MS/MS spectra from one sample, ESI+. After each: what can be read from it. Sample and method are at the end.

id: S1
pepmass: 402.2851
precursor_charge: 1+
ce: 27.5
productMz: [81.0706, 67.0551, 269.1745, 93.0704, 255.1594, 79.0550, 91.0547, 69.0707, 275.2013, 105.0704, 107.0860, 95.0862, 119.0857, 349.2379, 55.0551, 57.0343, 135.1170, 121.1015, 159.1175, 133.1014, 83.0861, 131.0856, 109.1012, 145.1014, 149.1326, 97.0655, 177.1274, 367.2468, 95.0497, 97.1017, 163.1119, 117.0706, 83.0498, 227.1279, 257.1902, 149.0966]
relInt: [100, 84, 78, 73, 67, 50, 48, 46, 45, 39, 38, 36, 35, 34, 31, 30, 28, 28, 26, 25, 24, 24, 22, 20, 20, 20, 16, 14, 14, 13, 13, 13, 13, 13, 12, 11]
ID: Likely formula C21H36O6 ([M+NH4]+, ion C21H40NO6+).
Peak formulas, by exact mass: m/z 349.2379 C21H33O4+; m/z 275.2013 C18H27O2+; m/z 269.1745 C15H25O4+; m/z 257.1902 C18H25O+; m/z 255.1594 C14H23O4+; m/z 227.1279 C12H19O4+; m/z 177.1274 C12H17O+; m/z 163.1119 C11H15O+; m/z 159.1175 C12H15+; m/z 149.1326 C11H17+; m/z 149.0966 C10H13O+; m/z 145.1014 C11H13+; m/z 135.1170 C10H15+; m/z 133.1014 C10H13+; m/z 131.0856 C10H11+; m/z 121.1015 C9H13+; m/z 119.0857 C9H11+; m/z 117.0706 C9H9+; m/z 109.1012 C8H13+; m/z 107.0860 C8H11+; m/z 105.0704 C8H9+; m/z 97.1017 C7H13+; m/z 97.0655 C6H9O+; m/z 95.0862 C7H11+; m/z 95.0497 C6H7O+; m/z 93.0704 C7H9+; m/z 91.0547 C7H7+; m/z 83.0861 C6H11+; m/z 83.0498 C5H7O+; m/z 81.0706 C6H9+; m/z 79.0550 C6H7+; m/z 69.0707 C5H9+; m/z 67.0551 C5H7+; m/z 57.0343 C3H5O+; m/z 55.0551 C4H7+

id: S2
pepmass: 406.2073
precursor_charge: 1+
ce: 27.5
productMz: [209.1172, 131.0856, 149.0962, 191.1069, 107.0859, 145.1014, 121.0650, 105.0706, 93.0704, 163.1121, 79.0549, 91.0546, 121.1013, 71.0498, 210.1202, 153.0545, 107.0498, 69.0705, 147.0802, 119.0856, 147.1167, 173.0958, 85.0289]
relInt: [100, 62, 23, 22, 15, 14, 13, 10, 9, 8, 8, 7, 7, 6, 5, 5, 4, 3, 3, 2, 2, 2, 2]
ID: Likely formula C18H28O9 ([M+NH4]+, ion C18H32NO9+). Likely class: Fatty Acyls.
Ranked candidates for C18H28O9 [M+NH4]+: CC=CC(CC1C(=O)CCC1CC(=O)O)OC1OC(CO)C(O)C(O)C1O 14%; beta-Glucopyranosyl-11-hydroxyjasmonic acid, CC(C=CCC1C(=O)CCC1CC(=O)O)OC1OC(CO)C(O)C(O)C1O 14%; O=C(O)CC1CCC(=O)C1CCC=CCOC1OC(CO)C(O)C(O)C1O 9%; O=C(O)CC1CCC(=O)C1CC=CCCOC1C(CO)OC(O)C(O)C1O 5%; something else 58%
Peak formulas, by exact mass: m/z 209.1172 C12H17O3+; m/z 191.1069 C12H15O2+; m/z 163.1121 C11H15O+; m/z 153.0545 C8H9O3+; m/z 149.0962 C10H13O+; m/z 145.1014 C11H13+; m/z 131.0856 C10H11+; m/z 121.1013 C9H13+; m/z 121.0650 C8H9O+; m/z 107.0859 C8H11+; m/z 107.0498 C7H7O+; m/z 105.0706 C8H9+; m/z 93.0704 C7H9+; m/z 91.0546 C7H7+; m/z 79.0549 C6H7+; m/z 71.0498 C4H7O+

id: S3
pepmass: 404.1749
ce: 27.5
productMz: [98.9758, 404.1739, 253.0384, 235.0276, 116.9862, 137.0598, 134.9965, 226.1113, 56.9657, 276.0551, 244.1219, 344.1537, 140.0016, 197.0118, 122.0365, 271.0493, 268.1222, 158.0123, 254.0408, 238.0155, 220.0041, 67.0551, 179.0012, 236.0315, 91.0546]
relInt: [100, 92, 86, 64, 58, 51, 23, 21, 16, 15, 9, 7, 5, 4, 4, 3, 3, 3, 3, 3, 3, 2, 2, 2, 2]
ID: Unknown.

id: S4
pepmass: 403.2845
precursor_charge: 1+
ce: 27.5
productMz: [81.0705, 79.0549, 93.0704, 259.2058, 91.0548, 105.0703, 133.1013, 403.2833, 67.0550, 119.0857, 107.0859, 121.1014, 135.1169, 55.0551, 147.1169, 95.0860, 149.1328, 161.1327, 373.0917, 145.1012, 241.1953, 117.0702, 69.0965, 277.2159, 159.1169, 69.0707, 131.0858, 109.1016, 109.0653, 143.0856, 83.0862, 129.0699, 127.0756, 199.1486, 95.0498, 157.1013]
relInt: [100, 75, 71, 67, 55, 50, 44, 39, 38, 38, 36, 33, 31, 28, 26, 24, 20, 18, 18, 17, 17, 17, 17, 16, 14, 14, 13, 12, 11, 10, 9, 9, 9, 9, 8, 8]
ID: Ion formula C25H39O4+; adduct and structure open.
Peak formulas, by exact mass: m/z 403.2833 precursor; m/z 277.2159 C18H29O2+; m/z 259.2058 C18H27O+; m/z 241.1953 C18H25+; m/z 199.1486 C15H19+; m/z 161.1327 C12H17+; m/z 159.1169 C12H15+; m/z 157.1013 C12H13+; m/z 149.1328 C11H17+; m/z 147.1169 C11H15+; m/z 145.1012 C11H13+; m/z 143.0856 C11H11+; m/z 135.1169 C10H15+; m/z 133.1013 C10H13+; m/z 131.0858 C10H11+; m/z 129.0699 C10H9+; m/z 127.0756 C7H11O2+; m/z 121.1014 C9H13+; m/z 119.0857 C9H11+; m/z 117.0702 C9H9+; m/z 109.1016 C8H13+; m/z 109.0653 C7H9O+; m/z 107.0859 C8H11+; m/z 105.0703 C8H9+; m/z 95.0860 C7H11+; m/z 95.0498 C6H7O+; m/z 93.0704 C7H9+; m/z 91.0548 C7H7+; m/z 83.0862 C6H11+; m/z 81.0705 C6H9+; m/z 79.0549 C6H7+; m/z 69.0707 C5H9+; m/z 67.0550 C5H7+; m/z 55.0551 C4H7+

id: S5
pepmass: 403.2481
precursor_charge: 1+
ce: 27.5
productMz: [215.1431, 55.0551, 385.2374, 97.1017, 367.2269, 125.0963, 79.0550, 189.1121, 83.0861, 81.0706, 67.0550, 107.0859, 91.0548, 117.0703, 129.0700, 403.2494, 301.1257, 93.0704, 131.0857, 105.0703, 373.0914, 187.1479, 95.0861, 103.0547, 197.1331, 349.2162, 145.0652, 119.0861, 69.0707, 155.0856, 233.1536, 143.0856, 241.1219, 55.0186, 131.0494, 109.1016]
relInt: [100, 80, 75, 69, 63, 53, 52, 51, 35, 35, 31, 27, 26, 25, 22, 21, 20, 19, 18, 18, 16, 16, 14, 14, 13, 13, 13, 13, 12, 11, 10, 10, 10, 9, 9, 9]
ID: Ion formula C24H35O5+; adduct and structure open.
Peak formulas, by exact mass: m/z 403.2494 precursor; m/z 385.2374 C24H33O4+; m/z 367.2269 C24H31O3+; m/z 349.2162 C24H29O2+; m/z 241.1219 C16H17O2+; m/z 233.1536 C15H21O2+; m/z 215.1431 C15H19O+; m/z 197.1331 C15H17+; m/z 189.1121 C9H17O4+; m/z 187.1479 C14H19+; m/z 155.0856 C12H11+; m/z 145.0652 C10H9O+; m/z 143.0856 C11H11+; m/z 131.0857 C10H11+; m/z 131.0494 C9H7O+; m/z 129.0700 C10H9+; m/z 125.0963 C8H13O+; m/z 119.0861 C9H11+; m/z 117.0703 C9H9+; m/z 109.1016 C8H13+; m/z 107.0859 C8H11+; m/z 105.0703 C8H9+; m/z 103.0547 C8H7+; m/z 97.1017 C7H13+; m/z 95.0861 C7H11+; m/z 93.0704 C7H9+; m/z 91.0548 C7H7+; m/z 83.0861 C6H11+; m/z 81.0706 C6H9+; m/z 79.0550 C6H7+; m/z 69.0707 C5H9+; m/z 67.0550 C5H7+; m/z 55.0551 C4H7+; m/z 55.0186 C3H3O+

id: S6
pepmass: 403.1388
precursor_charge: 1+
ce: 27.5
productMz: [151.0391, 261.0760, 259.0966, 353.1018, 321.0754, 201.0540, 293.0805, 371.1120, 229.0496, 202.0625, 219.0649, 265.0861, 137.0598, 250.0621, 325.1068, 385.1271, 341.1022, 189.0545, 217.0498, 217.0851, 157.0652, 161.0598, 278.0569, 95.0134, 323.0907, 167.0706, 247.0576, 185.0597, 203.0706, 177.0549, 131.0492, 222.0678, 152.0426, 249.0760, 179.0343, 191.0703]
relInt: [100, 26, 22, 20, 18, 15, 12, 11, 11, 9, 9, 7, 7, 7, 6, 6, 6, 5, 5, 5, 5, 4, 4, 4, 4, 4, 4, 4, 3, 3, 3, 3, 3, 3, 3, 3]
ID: Likely formula C21H22O8 ([M+H]+, ion C21H23O8+).
Ranked candidates for C21H22O8 [M+H]+: COc1cc(C(=O)C2COC(=O)C2C(OC)c2ccc(O)c(OC)c2)ccc1O 31%; COC(=O)C1C(C(=O)c2ccc(O)c(OC)c2)COC1c1ccc(O)c(OC)c1 (in silico) 3%; something else 66%
Peak formulas, by exact mass: m/z 353.1018 C20H17O6+; m/z 341.1022 C19H17O6+; m/z 325.1068 C19H17O5+; m/z 321.0754 C19H13O5+; m/z 293.0805 C18H13O4+; m/z 265.0861 C17H13O3+; m/z 261.0760 C14H13O5+; m/z 259.0966 C15H15O4+; m/z 229.0496 C13H9O4+; m/z 219.0649 C12H11O4+; m/z 217.0498 C12H9O4+; m/z 189.0545 C11H9O3+; m/z 167.0706 C9H11O3+; m/z 161.0598 C10H9O2+; m/z 157.0652 C11H9O+; m/z 151.0391 C8H7O3+; m/z 137.0598 C8H9O2+; m/z 95.0134 C5H3O2+

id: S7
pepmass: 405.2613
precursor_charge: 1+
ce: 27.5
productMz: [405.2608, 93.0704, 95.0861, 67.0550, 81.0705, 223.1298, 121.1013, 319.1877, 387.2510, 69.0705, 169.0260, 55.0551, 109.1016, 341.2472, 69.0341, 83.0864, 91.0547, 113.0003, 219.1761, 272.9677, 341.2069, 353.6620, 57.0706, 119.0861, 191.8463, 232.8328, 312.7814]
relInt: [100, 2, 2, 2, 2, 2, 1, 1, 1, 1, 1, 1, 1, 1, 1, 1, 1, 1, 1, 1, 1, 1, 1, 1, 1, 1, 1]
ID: Likely formula C22H38O5 ([M+Na]+, ion C22H38NaO5+).
Ranked candidates for C22H38O5 [M+Na]+: CCCC1OC1C(OC(C1OC1CCC)C1OC1CCC)C1OC1CCC 7%; CCCCC=CC=CC(O)(CO)COCC(O)(C=CC=CCCCC)CO 3%; something else 90%
Peak formulas, by exact mass: m/z 405.2608 precursor; m/z 387.2510 C22H36NaO4+; m/z 319.1877 C17H28NaO4+; m/z 121.1013 C9H13+; m/z 119.0861 C9H11+; m/z 109.1016 C8H13+; m/z 95.0861 C7H11+; m/z 93.0704 C7H9+; m/z 91.0547 C7H7+; m/z 83.0864 C6H11+; m/z 81.0705 C6H9+; m/z 69.0705 C5H9+; m/z 69.0341 C4H5O+; m/z 67.0550 C5H7+; m/z 57.0706 C4H9+; m/z 55.0551 C4H7+

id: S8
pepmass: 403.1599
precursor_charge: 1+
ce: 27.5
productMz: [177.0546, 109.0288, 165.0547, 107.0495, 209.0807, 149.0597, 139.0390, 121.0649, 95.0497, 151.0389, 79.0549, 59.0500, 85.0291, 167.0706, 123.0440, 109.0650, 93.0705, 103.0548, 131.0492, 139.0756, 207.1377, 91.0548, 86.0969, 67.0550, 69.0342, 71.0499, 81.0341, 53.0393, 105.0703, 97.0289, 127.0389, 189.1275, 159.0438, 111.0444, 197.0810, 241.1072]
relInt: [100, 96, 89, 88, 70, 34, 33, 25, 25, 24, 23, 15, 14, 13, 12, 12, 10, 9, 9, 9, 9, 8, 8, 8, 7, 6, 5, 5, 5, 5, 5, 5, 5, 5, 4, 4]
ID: Likely formula C18H26O10 ([M+H]+, ion C18H27O10+).
Peak formulas, by exact mass: m/z 241.1072 C12H17O5+; m/z 209.0807 C11H13O4+; m/z 207.1377 C13H19O2+; m/z 197.0810 C10H13O4+; m/z 189.1275 C13H17O+; m/z 177.0546 C10H9O3+; m/z 167.0706 C9H11O3+; m/z 165.0547 C9H9O3+; m/z 159.0438 C10H7O2+; m/z 151.0389 C8H7O3+; m/z 149.0597 C9H9O2+; m/z 139.0756 C8H11O2+; m/z 139.0390 C7H7O3+; m/z 131.0492 C9H7O+; m/z 127.0389 C6H7O3+; m/z 123.0440 C7H7O2+; m/z 121.0649 C8H9O+; m/z 111.0444 C6H7O2+; m/z 109.0650 C7H9O+; m/z 109.0288 C6H5O2+; m/z 107.0495 C7H7O+; m/z 105.0703 C8H9+; m/z 103.0548 C8H7+; m/z 97.0289 C5H5O2+; m/z 95.0497 C6H7O+; m/z 93.0705 C7H9+; m/z 91.0548 C7H7+; m/z 85.0291 C4H5O2+; m/z 81.0341 C5H5O+; m/z 79.0549 C6H7+; m/z 71.0499 C4H7O+; m/z 69.0342 C4H5O+; m/z 67.0550 C5H7+; m/z 59.0500 C3H7O+; m/z 53.0393 C4H5+

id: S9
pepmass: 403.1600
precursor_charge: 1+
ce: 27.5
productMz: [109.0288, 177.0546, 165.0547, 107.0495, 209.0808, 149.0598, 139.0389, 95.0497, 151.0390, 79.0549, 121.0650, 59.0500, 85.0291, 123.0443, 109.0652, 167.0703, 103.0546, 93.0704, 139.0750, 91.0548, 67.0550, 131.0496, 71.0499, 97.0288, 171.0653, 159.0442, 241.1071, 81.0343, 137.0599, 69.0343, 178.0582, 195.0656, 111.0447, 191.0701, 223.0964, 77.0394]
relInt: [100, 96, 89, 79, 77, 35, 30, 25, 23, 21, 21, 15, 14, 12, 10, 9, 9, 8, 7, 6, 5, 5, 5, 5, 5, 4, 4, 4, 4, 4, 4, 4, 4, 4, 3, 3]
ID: Likely formula C18H26O10 ([M+H]+, ion C18H27O10+).
Peak formulas, by exact mass: m/z 241.1071 C12H17O5+; m/z 209.0808 C11H13O4+; m/z 177.0546 C10H9O3+; m/z 171.0653 C8H11O4+; m/z 167.0703 C9H11O3+; m/z 165.0547 C9H9O3+; m/z 159.0442 C10H7O2+; m/z 151.0390 C8H7O3+; m/z 149.0598 C9H9O2+; m/z 139.0750 C8H11O2+; m/z 139.0389 C7H7O3+; m/z 131.0496 C9H7O+; m/z 123.0443 C7H7O2+; m/z 121.0650 C8H9O+; m/z 109.0652 C7H9O+; m/z 109.0288 C6H5O2+; m/z 107.0495 C7H7O+; m/z 103.0546 C8H7+; m/z 97.0288 C5H5O2+; m/z 95.0497 C6H7O+; m/z 93.0704 C7H9+; m/z 91.0548 C7H7+; m/z 85.0291 C4H5O2+; m/z 79.0549 C6H7+; m/z 71.0499 C4H7O+; m/z 67.0550 C5H7+; m/z 59.0500 C3H7O+

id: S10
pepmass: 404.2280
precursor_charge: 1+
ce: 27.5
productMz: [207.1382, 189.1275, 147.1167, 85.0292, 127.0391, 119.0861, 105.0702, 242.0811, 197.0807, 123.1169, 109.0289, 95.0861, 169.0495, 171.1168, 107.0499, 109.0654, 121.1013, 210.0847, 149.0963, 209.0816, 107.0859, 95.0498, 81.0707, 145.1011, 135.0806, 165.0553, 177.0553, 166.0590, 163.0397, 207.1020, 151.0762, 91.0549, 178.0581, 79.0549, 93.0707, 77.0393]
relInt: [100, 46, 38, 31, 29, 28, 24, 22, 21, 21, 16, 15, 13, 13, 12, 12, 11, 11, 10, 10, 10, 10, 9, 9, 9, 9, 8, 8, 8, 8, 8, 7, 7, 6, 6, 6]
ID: Likely formula C19H30O8 ([M+NH4]+, ion C19H34NO8+).
Peak formulas, by exact mass: m/z 209.0816 C11H13O4+; m/z 207.1382 C13H19O2+; m/z 207.1020 C12H15O3+; m/z 197.0807 C10H13O4+; m/z 189.1275 C13H17O+; m/z 177.0553 C10H9O3+; m/z 171.1168 C13H15+; m/z 169.0495 C8H9O4+; m/z 165.0553 C9H9O3+; m/z 163.0397 C9H7O3+; m/z 151.0762 C9H11O2+; m/z 149.0963 C10H13O+; m/z 147.1167 C11H15+; m/z 145.1011 C11H13+; m/z 135.0806 C9H11O+; m/z 127.0391 C6H7O3+; m/z 123.1169 C9H15+; m/z 121.1013 C9H13+; m/z 119.0861 C9H11+; m/z 109.0654 C7H9O+; m/z 109.0289 C6H5O2+; m/z 107.0859 C8H11+; m/z 107.0499 C7H7O+; m/z 105.0702 C8H9+; m/z 95.0861 C7H11+; m/z 95.0498 C6H7O+; m/z 93.0707 C7H9+; m/z 91.0549 C7H7+; m/z 85.0292 C4H5O2+; m/z 81.0707 C6H9+; m/z 79.0549 C6H7+; m/z 77.0393 C6H5+

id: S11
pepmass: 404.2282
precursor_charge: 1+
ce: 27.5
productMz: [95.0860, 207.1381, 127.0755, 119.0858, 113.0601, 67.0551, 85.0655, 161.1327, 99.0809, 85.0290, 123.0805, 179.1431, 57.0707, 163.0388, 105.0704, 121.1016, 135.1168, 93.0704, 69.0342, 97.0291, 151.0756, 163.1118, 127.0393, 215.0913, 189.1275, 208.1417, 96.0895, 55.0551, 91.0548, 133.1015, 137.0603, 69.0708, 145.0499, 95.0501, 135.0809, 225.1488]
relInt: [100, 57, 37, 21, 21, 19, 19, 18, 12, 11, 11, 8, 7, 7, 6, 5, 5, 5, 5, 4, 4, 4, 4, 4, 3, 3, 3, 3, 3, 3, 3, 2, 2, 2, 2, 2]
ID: Likely formula C19H30O8 ([M+NH4]+, ion C19H34NO8+).
Peak formulas, by exact mass: m/z 207.1381 C13H19O2+; m/z 179.1431 C12H19O+; m/z 163.0388 C9H7O3+; m/z 161.1327 C12H17+; m/z 151.0756 C9H11O2+; m/z 135.1168 C10H15+; m/z 127.0755 C7H11O2+; m/z 123.0805 C8H11O+; m/z 121.1016 C9H13+; m/z 119.0858 C9H11+; m/z 113.0601 C6H9O2+; m/z 105.0704 C8H9+; m/z 99.0809 C6H11O+; m/z 97.0291 C5H5O2+; m/z 95.0860 C7H11+; m/z 93.0704 C7H9+; m/z 85.0655 C5H9O+; m/z 85.0290 C4H5O2+; m/z 69.0342 C4H5O+; m/z 67.0551 C5H7+; m/z 57.0707 C4H9+

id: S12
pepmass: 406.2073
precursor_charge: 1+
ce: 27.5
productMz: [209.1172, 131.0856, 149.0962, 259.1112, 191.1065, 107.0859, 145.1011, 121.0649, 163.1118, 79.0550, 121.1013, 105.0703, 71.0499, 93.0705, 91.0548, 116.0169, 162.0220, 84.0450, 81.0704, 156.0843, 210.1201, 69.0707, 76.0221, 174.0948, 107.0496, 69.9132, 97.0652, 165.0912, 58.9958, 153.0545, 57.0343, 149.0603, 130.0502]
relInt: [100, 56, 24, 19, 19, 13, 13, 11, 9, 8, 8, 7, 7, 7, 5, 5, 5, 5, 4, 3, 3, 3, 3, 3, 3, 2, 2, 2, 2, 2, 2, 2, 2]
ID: Likely formula C18H28O9 ([M+NH4]+, ion C18H32NO9+). Likely class: Fatty Acyls.
Ranked candidates for C18H28O9 [M+NH4]+: CC=CC(CC1C(=O)CCC1CC(=O)O)OC1OC(CO)C(O)C(O)C1O 14%; beta-Glucopyranosyl-11-hydroxyjasmonic acid, CC(C=CCC1C(=O)CCC1CC(=O)O)OC1OC(CO)C(O)C(O)C1O 14%; O=C(O)CC1CCC(=O)C1CCC=CCOC1OC(CO)C(O)C(O)C1O 9%; O=C(O)CC1CCC(=O)C1CC=CCCOC1C(CO)OC(O)C(O)C1O 5%; something else 58%
Peak formulas, by exact mass: m/z 209.1172 C12H17O3+; m/z 191.1065 C12H15O2+; m/z 163.1118 C11H15O+; m/z 149.0962 C10H13O+; m/z 145.1011 C11H13+; m/z 131.0856 C10H11+; m/z 121.1013 C9H13+; m/z 121.0649 C8H9O+; m/z 107.0859 C8H11+; m/z 105.0703 C8H9+; m/z 93.0705 C7H9+; m/z 91.0548 C7H7+; m/z 81.0704 C6H9+; m/z 79.0550 C6H7+; m/z 71.0499 C4H7O+
